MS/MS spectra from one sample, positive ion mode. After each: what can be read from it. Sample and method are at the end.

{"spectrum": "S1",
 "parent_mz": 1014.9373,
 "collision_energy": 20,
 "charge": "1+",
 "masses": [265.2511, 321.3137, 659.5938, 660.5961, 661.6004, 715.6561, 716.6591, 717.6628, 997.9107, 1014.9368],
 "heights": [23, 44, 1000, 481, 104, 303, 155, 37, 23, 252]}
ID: triacylglycerol; TG 62:3; C65H120O6; [M+NH4]+. Eluted at 666 s.
Peak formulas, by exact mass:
- 1014.9368: C65H124NO6+ precursor
- 321.3137: C22H41O+

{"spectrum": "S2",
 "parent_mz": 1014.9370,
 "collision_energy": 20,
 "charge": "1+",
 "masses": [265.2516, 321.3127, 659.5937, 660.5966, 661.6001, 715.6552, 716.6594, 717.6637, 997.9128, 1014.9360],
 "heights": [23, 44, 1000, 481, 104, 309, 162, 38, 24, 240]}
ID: Level 3: TG 62:3 | C65H120O6 | [M+NH4]+. Only the total of carbons and double bonds is known. Eluted at 667 s.

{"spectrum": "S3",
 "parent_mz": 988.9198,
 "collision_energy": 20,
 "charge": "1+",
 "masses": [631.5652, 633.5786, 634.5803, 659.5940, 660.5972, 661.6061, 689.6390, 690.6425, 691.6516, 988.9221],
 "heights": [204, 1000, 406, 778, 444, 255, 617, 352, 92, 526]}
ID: Composition C63H122NO6+; not identified further. Eluted at 668 s.
Peak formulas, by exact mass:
- 988.9221: C63H122NO6+ precursor
- 690.6425: C44H84NO4+
- 659.5940: C43H79O4+
- 633.5786: C41H77O4+
- 631.5652: C41H75O4+

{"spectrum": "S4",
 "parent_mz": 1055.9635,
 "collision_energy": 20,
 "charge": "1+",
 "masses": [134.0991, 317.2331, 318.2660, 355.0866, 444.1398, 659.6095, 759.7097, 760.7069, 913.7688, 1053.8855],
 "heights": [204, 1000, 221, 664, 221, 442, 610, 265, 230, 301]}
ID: Composition C67H127N2O6+; not identified further. This ion alone may not settle the call. Eluted at 668 s.
Peak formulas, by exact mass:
- 760.7069: C48H92N2O4+•
- 759.7097: C49H93NO4+•
- 659.6095: C42H79N2O3+
- 318.2660: C20H34N2O+•
- 317.2331: C17H33O5+

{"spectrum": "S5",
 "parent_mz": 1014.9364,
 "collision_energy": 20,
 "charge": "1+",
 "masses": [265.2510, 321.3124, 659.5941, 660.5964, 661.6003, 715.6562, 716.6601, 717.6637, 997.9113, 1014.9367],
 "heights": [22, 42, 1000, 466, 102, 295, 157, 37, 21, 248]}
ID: Lipid: TG 62:3 (C65H120O6, [M+NH4]+). Eluted at 669 s.
Peak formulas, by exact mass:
- 1014.9367: C65H124NO6+ precursor
- 659.5941: C43H79O4+

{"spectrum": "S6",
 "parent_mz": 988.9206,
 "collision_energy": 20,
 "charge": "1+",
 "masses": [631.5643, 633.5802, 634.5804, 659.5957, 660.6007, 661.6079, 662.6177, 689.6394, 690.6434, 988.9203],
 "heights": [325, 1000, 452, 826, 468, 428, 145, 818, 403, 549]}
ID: Lipid: TG 60:2 (C63H118O6, [M+NH4]+). Eluted at 669 s.
Peak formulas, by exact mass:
- 988.9203: C63H122NO6+ precursor
- 659.5957: C43H79O4+
- 633.5802: C41H77O4+
- 631.5643: C41H75O4+

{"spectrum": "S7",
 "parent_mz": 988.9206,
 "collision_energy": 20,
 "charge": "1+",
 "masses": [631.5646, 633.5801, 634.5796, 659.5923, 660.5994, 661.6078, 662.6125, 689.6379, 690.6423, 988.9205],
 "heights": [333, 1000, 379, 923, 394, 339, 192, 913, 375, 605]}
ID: The ion is best explained as C63H122NO6+. Eluted at 670 s.
Peak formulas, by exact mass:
- 988.9205: C63H122NO6+ precursor
- 634.5796: C40H76NO4+
- 633.5801: C41H77O4+
- 631.5646: C41H75O4+

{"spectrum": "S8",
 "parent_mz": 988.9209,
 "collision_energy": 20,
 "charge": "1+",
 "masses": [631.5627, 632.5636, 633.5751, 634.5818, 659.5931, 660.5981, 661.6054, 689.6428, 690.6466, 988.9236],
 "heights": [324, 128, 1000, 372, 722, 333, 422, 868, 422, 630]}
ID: Level 3: TG 60:2 | C63H118O6 | [M+NH4]+. Only the total of carbons and double bonds is known. Eluted at 671 s.
Peak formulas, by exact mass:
- 988.9236: C63H122NO6+ precursor
- 689.6428: C45H85O4+

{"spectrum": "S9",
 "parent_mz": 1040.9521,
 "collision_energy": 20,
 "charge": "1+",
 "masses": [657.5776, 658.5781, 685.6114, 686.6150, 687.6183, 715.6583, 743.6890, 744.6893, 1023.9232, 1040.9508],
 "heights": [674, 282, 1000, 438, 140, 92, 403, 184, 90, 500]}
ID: Level 4: C67H126NO6+. Eluted at 671 s.
Peak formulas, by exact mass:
- 1040.9508: C67H126NO6+ precursor
- 743.6890: C49H91O4+
- 715.6583: C47H87O4+
- 685.6114: C45H81O4+

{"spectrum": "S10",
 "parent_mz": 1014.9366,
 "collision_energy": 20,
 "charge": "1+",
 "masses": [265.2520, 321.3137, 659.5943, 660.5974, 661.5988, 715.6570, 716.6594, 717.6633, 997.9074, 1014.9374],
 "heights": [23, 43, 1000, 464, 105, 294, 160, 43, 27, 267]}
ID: Level 3: TG 62:3 | C65H120O6 | [M+NH4]+. Eluted at 671 s.
Peak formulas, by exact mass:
- 1014.9374: C65H124NO6+ precursor
- 715.6570: C47H87O4+
- 659.5943: C43H79O4+
- 321.3137: C22H41O+

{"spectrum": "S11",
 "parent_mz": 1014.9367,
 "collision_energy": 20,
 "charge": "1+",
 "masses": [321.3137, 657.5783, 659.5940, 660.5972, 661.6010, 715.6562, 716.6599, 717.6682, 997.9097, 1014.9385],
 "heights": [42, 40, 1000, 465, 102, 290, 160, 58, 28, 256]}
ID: [M+NH4]+ of TG 62:3, C65H120O6 (rule-based lipid annotation). Eluted at 672 s.
Peak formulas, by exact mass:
- 1014.9385: C65H124NO6+ precursor
- 659.5940: C43H79O4+
- 321.3137: C22H41O+

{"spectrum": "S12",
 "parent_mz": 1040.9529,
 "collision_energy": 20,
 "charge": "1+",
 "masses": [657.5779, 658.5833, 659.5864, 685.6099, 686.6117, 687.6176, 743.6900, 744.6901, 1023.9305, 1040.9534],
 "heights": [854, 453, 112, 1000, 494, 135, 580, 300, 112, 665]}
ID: Composition C67H126NO6+; not identified further. Likely class: Glycerolipids. Eluted at 673 s.
Peak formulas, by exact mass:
- 1040.9534: C67H126NO6+ precursor
- 1023.9305: C67H123O6+ (loss of NH3)
- 744.6901: C48H90NO4+
- 743.6900: C49H91O4+
- 685.6099: C45H81O4+

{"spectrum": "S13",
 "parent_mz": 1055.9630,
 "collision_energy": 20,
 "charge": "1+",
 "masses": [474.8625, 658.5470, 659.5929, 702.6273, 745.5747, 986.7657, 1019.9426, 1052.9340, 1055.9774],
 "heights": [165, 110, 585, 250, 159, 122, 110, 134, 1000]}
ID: Composition C67H127N2O6+; not identified further. This ion alone may not settle the call. Eluted at 673 s.
Peak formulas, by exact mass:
- 1055.9774: C67H127N2O6+ precursor
- 1019.9426: C67H123N2O4+ (loss of 2 H2O)
- 702.6273: C44H82N2O4+•
- 659.5929: C38H79N2O6+

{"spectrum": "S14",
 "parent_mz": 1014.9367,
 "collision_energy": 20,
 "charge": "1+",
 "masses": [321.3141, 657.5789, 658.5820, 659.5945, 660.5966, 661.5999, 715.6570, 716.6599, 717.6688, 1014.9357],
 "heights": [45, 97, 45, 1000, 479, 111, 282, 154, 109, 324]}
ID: Lipid: TG 62:3 (C65H120O6, [M+NH4]+). Sum composition; the individual chains are not resolved. Eluted at 673 s.
Peak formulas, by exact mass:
- 1014.9357: C65H124NO6+ precursor
- 715.6570: C47H87O4+
- 659.5945: C43H79O4+
- 657.5789: C43H77O4+
- 321.3141: C22H41O+

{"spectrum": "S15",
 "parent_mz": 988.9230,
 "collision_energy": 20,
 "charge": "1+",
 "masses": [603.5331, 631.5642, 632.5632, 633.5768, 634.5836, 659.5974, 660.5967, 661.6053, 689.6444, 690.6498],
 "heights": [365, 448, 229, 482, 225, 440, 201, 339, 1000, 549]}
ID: Composition C63H122NO6+; not identified further. Eluted at 674 s.
Peak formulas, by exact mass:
- 689.6444: C45H85O4+
- 659.5974: C43H79O4+
- 632.5632: C40H74NO4+
- 631.5642: C41H75O4+
- 603.5331: C39H71O4+

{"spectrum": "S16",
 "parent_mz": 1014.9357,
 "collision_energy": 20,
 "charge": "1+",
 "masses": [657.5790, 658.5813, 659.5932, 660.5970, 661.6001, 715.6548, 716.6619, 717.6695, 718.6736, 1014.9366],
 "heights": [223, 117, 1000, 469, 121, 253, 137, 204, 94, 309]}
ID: Level 3: TG 62:3 | C65H120O6 | [M+NH4]+. Sum composition; the individual chains are not resolved. Eluted at 674 s.
Peak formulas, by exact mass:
- 1014.9366: C65H124NO6+ precursor
- 657.5790: C43H77O4+

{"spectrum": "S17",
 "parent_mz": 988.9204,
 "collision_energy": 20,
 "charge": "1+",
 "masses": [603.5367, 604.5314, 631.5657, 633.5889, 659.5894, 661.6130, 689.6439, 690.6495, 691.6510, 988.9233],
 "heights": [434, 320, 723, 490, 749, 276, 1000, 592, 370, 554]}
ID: Composition C63H122NO6+; not identified further. Likely class: Glycerolipids. Eluted at 675 s.
Peak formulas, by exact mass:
- 988.9233: C63H122NO6+ precursor
- 689.6439: C45H85O4+
- 661.6130: C43H81O4+
- 631.5657: C41H75O4+
- 604.5314: C38H70NO4+
- 603.5367: C39H71O4+

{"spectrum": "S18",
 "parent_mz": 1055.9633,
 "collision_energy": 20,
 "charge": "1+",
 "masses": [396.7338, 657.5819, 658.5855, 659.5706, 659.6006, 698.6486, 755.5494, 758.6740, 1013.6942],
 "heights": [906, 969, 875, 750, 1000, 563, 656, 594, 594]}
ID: Composition C67H127N2O6+; not identified further. This ion alone may not settle the call. Eluted at 675 s.
Peak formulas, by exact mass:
- 659.6006: C43H79O4+
- 659.5706: C41H75N2O4+
- 657.5819: C43H77O4+

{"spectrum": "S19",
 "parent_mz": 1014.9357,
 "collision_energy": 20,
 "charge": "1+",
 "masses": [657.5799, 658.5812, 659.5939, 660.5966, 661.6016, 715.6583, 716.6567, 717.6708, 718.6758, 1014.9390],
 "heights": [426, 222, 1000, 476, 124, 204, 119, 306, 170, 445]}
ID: triacylglycerol; TG 62:3; C65H120O6; [M+NH4]+. Sum composition; the individual chains are not resolved. Eluted at 675 s.
Peak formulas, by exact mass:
- 1014.9390: C65H124NO6+ precursor
- 716.6567: C46H86NO4+
- 715.6583: C47H87O4+
- 657.5799: C43H77O4+

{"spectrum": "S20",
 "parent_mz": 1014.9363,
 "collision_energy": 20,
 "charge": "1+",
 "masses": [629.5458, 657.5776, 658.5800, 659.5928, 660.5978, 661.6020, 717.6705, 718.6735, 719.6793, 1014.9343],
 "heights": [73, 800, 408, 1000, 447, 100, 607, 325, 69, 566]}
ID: The ion is best explained as C65H124NO6+. Eluted at 678 s.
Peak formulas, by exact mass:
- 1014.9343: C65H124NO6+ precursor
- 718.6735: C46H88NO4+
- 658.5800: C42H76NO4+

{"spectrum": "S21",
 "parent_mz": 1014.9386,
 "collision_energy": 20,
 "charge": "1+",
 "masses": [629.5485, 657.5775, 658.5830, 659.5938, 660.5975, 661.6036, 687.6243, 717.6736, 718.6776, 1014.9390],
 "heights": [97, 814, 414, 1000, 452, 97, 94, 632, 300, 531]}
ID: [M+NH4]+ of TG 62:3, C65H120O6 (rule-based lipid annotation). Eluted at 679 s.
Peak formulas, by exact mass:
- 1014.9390: C65H124NO6+ precursor
- 717.6736: C47H89O4+
- 629.5485: C41H73O4+

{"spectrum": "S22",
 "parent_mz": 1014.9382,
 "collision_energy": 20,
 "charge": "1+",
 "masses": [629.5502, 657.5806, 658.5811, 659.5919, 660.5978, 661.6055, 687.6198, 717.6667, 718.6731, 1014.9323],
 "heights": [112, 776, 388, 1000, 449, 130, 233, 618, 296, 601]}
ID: Precursor ion composition C65H124NO6+; no structure assigned. Eluted at 682 s.
Peak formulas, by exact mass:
- 1014.9323: C65H124NO6+ precursor
- 718.6731: C46H88NO4+
- 717.6667: C46H87NO4+•
- 657.5806: C43H77O4+
- 629.5502: C41H73O4+

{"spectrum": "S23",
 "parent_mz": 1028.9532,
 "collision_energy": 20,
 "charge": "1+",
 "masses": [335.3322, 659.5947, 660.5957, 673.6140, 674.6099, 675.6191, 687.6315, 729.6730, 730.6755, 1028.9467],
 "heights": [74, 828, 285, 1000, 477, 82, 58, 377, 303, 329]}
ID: Composition C66H126NO6+; not identified further. Likely class: Glycerolipids. Eluted at 682 s.
Peak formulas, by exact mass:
- 1028.9467: C66H126NO6+ precursor
- 729.6730: C48H89O4+
- 687.6315: C45H83O4+
- 674.6099: C43H80NO4+
- 673.6140: C44H81O4+
- 659.5947: C43H79O4+
- 335.3322: C23H43O+

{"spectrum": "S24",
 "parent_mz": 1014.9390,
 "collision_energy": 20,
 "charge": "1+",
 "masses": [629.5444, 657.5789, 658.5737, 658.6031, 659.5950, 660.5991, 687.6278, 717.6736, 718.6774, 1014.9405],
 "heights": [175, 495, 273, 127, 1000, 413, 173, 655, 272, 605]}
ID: Composition C65H124NO6+; not identified further. Likely class: Glycerolipids. Eluted at 683 s.
Peak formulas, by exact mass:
- 1014.9405: C65H124NO6+ precursor
- 717.6736: C47H89O4+
- 687.6278: C45H83O4+
- 659.5950: C43H79O4+
- 658.5737: C42H76NO4+
- 657.5789: C43H77O4+

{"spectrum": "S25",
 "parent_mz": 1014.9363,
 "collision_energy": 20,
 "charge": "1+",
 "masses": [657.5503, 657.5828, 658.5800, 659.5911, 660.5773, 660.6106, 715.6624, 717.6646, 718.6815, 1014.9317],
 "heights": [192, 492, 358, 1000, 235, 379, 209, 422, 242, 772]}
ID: Level 4: C65H124NO6+. Eluted at 684 s.
Peak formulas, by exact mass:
- 1014.9317: C65H124NO6+ precursor
- 717.6646: C46H87NO4+•
- 715.6624: C47H87O4+
- 660.6106: C39H82NO6+
- 658.5800: C42H76NO4+
- 657.5828: C43H77O4+

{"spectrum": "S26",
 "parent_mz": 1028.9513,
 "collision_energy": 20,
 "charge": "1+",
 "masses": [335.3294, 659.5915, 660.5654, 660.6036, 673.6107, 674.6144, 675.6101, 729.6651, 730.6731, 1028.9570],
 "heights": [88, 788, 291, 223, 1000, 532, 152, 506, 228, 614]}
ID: Composition C66H126NO6+; not identified further. Likely class: Glycerolipids. Eluted at 685 s.
Peak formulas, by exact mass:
- 1028.9570: C66H126NO6+ precursor
- 730.6731: C47H88NO4+
- 729.6651: C47H87NO4+•
- 673.6107: C44H81O4+
- 660.6036: C43H80O4+•
- 660.5654: C42H76O5+•
- 335.3294: C23H43O+

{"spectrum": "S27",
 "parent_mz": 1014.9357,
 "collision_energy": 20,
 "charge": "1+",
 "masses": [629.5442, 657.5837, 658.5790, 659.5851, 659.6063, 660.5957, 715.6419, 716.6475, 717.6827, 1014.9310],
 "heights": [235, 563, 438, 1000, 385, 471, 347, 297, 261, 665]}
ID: Formula only (level 4): ion C65H124NO6+; adduct uncertain. Eluted at 686 s.
Peak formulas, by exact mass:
- 1014.9310: C65H124NO6+ precursor
- 660.5957: C42H78NO4+
- 659.5851: C42H77NO4+•
- 658.5790: C42H76NO4+
- 657.5837: C43H77O4+

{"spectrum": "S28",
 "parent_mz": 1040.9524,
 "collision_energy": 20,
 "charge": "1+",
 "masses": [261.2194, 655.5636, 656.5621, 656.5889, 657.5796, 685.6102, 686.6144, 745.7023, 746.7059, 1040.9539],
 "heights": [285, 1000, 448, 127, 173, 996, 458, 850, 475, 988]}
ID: Composition C67H126NO6+; not identified further. Eluted at 687 s.
Peak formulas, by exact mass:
- 1040.9539: C67H126NO6+ precursor
- 746.7059: C48H92NO4+
- 685.6102: C45H81O4+
- 657.5796: C43H77O4+
- 656.5621: C42H74NO4+
- 655.5636: C43H75O4+

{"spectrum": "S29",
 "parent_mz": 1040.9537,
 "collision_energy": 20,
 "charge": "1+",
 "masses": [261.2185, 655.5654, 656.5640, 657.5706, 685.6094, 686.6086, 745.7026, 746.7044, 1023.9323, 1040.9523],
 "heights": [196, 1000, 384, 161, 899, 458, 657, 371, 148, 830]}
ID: Composition C67H126NO6+; not identified further. Likely class: Glycerolipids. Eluted at 688 s.
Peak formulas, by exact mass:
- 1040.9523: C67H126NO6+ precursor
- 1023.9323: C67H123O6+ (loss of NH3)
- 746.7044: C48H92NO4+
- 686.6086: C44H80NO4+
- 656.5640: C42H74NO4+
- 655.5654: C43H75O4+

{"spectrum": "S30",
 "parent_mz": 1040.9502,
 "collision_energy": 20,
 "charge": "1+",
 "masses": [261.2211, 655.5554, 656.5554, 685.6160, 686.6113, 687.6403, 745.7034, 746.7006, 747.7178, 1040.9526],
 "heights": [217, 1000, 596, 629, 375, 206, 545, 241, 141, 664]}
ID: Composition C67H126NO6+; not identified further. Likely class: Glycerolipids. Eluted at 693 s.
Peak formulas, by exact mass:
- 1040.9526: C67H126NO6+ precursor
- 746.7006: C48H92NO4+
- 745.7034: C49H93O4+
- 686.6113: C44H80NO4+
- 685.6160: C45H81O4+
- 655.5554: C42H73NO4+•
- 261.2211: C18H29O+

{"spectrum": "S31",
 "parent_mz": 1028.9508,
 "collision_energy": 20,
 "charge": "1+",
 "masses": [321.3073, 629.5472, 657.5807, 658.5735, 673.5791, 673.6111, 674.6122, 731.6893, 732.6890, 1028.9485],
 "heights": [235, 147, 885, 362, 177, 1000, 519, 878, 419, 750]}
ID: Formula only (level 4): ion C66H126NO6+; adduct uncertain. Eluted at 696 s.
Peak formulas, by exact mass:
- 1028.9485: C66H126NO6+ precursor
- 732.6890: C47H90NO4+
- 731.6893: C48H91O4+
- 673.6111: C44H81O4+
- 673.5791: C43H77O5+
- 658.5735: C42H76NO4+
- 657.5807: C43H77O4+
- 629.5472: C41H73O4+

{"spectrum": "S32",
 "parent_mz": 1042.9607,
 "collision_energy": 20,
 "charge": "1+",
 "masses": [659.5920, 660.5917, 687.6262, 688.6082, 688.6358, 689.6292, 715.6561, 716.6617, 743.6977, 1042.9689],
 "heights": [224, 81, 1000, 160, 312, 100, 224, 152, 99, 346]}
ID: Tentative composition C67H128NO6+. Eluted at 696 s.
Peak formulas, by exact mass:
- 1042.9689: C67H128NO6+ precursor
- 688.6358: C45H84O4+•
- 687.6262: C45H83O4+
- 660.5917: C42H78NO4+

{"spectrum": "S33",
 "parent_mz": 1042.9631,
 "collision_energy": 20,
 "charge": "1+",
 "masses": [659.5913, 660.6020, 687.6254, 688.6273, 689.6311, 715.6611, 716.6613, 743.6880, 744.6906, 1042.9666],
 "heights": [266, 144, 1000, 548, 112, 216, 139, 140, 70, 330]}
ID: Composition C67H128NO6+; not identified further. Likely class: Glycerolipids. Eluted at 696 s.
Peak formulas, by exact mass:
- 1042.9666: C67H128NO6+ precursor
- 743.6880: C49H91O4+
- 715.6611: C47H87O4+
- 688.6273: C44H82NO4+
- 687.6254: C45H83O4+
- 660.6020: C43H80O4+•

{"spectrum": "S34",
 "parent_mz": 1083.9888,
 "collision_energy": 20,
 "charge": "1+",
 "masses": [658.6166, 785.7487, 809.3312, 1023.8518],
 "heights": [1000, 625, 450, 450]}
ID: Composition C69H131N2O6+; not identified further. This ion alone may not settle the call. Eluted at 705 s.
Peak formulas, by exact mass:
- 785.7487: C51H97N2O3+
- 658.6166: C43H80NO3+

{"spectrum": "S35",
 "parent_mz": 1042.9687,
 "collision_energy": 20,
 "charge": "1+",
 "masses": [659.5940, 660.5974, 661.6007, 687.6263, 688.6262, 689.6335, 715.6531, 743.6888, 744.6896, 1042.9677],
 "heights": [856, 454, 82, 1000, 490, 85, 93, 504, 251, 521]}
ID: Composition C67H128NO6+; not identified further. Likely class: Glycerolipids. Eluted at 705 s.
Peak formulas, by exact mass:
- 1042.9677: C67H128NO6+ precursor
- 743.6888: C49H91O4+
- 688.6262: C44H82NO4+
- 687.6263: C45H83O4+
- 659.5940: C43H79O4+

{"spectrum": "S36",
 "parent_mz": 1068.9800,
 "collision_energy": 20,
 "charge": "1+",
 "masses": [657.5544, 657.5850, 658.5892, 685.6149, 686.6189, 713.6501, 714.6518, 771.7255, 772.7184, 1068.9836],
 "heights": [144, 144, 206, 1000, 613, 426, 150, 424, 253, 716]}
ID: Composition C69H130NO6+; not identified further. Likely class: Glycerolipids. Eluted at 710 s.
Peak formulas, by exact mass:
- 1068.9836: C69H130NO6+ precursor
- 772.7184: C50H94NO4+
- 771.7255: C51H95O4+
- 686.6189: C45H82O4+•
- 685.6149: C45H81O4+
- 658.5892: C43H78O4+•
- 657.5850: C43H77O4+

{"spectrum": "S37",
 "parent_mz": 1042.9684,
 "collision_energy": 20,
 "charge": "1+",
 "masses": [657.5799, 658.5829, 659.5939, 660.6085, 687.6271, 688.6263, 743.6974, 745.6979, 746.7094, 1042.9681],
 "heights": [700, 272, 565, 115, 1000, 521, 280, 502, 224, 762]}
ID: Composition C67H128NO6+; not identified further. Likely class: Glycerolipids. Eluted at 711 s.
Peak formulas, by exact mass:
- 1042.9681: C67H128NO6+ precursor
- 745.6979: C48H91NO4+•
- 688.6263: C44H82NO4+
- 687.6271: C45H83O4+
- 660.6085: C43H80O4+•
- 659.5939: C43H79O4+
- 657.5799: C43H77O4+

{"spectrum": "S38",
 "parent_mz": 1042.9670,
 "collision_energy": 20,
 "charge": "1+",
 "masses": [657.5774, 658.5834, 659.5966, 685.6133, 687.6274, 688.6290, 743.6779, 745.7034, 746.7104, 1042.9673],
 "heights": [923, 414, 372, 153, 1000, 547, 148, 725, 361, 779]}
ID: C67H128NO6+; most likely C67H124O6 as [M+NH4]+. No structure assigned. Likely class: Glycerolipids. Eluted at 712 s.
Peak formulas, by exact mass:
- 1042.9673: C67H128NO6+ precursor
- 745.7034: C49H93O4+
- 743.6779: C48H89NO4+•
- 687.6274: C45H83O4+
- 685.6133: C45H81O4+
- 659.5966: C43H79O4+

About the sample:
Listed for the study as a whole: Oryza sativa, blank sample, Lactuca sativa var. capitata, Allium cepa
Instrument: Waters Xevo G2 Q-Tof
Run details: tissue: seed; organism: Brassica napus
Project: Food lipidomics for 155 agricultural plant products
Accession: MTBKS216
